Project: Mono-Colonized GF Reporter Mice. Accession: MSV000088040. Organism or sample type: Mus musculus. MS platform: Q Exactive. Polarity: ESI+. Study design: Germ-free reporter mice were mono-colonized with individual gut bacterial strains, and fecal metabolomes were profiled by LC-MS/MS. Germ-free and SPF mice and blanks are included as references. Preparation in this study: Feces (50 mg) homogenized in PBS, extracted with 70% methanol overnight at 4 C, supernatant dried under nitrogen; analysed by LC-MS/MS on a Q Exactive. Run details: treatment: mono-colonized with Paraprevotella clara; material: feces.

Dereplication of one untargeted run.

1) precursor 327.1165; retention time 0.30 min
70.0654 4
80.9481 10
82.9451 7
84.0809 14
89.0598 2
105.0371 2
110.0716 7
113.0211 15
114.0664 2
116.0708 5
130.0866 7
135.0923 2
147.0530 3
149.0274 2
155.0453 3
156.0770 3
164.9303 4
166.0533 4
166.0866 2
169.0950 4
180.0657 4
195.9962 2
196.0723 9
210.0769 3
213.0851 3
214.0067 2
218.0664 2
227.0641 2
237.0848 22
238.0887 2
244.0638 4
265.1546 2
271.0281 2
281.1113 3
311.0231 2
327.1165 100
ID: Likely formula C12H20N2O7 ([M+Na]+, ion C12H20N2NaO7+). Likely class: Diazines. Another ion of the same compound would help confirm this. Confidence 0.93.
Fragment ions: 70.0654 = C4H8N+; 84.0809 = C5H10N+; 89.0598 = C4H9O2+; 113.0211 = C3H6NaO3+; 116.0708 = C5H10NO2+; 130.0866 = C6H12NO2+; 135.0923 = C8H11N2+; 147.0530 = C6H8N2NaO+; 155.0453 = C6H7N2O3+; 166.0533 = C11H6N2+•; 166.0866 = C9H12NO2+; 169.0950 = C6H14N2NaO2+; 180.0657 = C9H10NO3+; 210.0769 = C10H12NO4+; 213.0851 = C7H14N2NaO4+; 218.0664 = C8H12NO6+; 227.0641 = C7H12N2NaO5+; 237.0848 = C9H14N2NaO4+ loss of C3H6O3; 281.1113 = C11H18N2NaO5+ loss of CH2O2; 327.1165 = C12H20N2NaO7+ (precursor)

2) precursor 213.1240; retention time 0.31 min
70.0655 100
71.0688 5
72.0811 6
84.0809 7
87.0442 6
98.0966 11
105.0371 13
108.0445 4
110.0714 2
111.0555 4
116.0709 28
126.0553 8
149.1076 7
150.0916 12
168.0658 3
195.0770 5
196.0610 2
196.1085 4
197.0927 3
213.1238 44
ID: Likely formula C10H16N2O3 ([M+H]+, ion C10H17N2O3+). Likely class: Carboxylic acids and derivatives. Confidence 0.98.
Fragment ions: 70.0655 = C4H8N+; 72.0811 = C4H10N+; 84.0809 = C5H10N+; 87.0442 = C4H7O2+; 98.0966 = C6H12N+; 108.0445 = C6H6NO+; 111.0555 = C5H7N2O+; 116.0709 = C5H10NO2+ loss of C5H7NO; 126.0553 = C6H8NO2+ loss of C4H9NO; 149.1076 = C9H13N2+ loss of CH2O2 + H2O; 150.0916 = C9H12NO+ loss of CH5NO2; 213.1238 = C10H17N2O3+ (precursor)
Possible structures for C10H16N2O3 [M+H]+ (probability): Pro-Pro, O=C(O)C1CCCN1C(=O)C1CCCN1: 25%; other: 75%

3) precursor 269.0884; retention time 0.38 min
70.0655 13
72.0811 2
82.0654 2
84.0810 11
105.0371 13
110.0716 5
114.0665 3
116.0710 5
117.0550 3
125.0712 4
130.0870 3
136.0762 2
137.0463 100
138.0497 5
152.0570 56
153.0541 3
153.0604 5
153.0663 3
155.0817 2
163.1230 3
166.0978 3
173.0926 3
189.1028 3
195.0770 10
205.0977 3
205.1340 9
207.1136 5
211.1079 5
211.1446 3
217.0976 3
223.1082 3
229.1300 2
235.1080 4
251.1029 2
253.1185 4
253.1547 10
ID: Likely formula C10H12N4O5 ([M+H]+, ion C10H13N4O5+). Confidence 0.97.
Fragment ions: 70.0655 = C4H8N+; 84.0810 = C5H10N+; 110.0716 = C5H8N3+; 116.0710 = C5H10NO2+; 125.0712 = C6H9N2O+; 137.0463 = C5H5N4O+; 195.0770 = C9H11N2O3+ loss of CH2N2O2
Possible structures for C10H12N4O5 [M+H]+ (probability): Inosine, O=c1nc[nH]c2c1ncn2C1OC(CO)C(O)C1O: 10%; Allopurinol riboside, OCC1OC(n2ncc3c(O)ncnc32)C(O)C1O: 3%; other: 87%
